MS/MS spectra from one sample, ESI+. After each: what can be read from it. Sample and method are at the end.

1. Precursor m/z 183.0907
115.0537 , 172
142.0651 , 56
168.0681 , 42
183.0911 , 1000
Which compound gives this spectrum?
Ion formula C12H11N2+; adduct and structure open. Class: Harmala alkaloids. Elutes at 268 s.

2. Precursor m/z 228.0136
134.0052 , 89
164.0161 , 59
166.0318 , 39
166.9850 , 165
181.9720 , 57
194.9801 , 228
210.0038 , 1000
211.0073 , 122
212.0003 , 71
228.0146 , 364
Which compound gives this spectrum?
Likely formula C9H9NO2S2 ([M+H]+, ion C9H10NO2S2+). Elutes at 267 s.

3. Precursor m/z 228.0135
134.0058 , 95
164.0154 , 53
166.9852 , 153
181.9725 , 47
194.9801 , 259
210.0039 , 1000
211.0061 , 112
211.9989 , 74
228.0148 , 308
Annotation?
Likely formula C9H9NO2S2 ([M+H]+, ion C9H10NO2S2+). Elutes at 266 s.

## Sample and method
Organism: Burkholderia cenocepacia
Mass spectrometer: impact II
Strain: K56-2
Extract: ethyl acetate
Genotype: hmgA mutant (pyomelanin-producing)
Method: positive mode, impact II
Medium: M9 minimal medium
Data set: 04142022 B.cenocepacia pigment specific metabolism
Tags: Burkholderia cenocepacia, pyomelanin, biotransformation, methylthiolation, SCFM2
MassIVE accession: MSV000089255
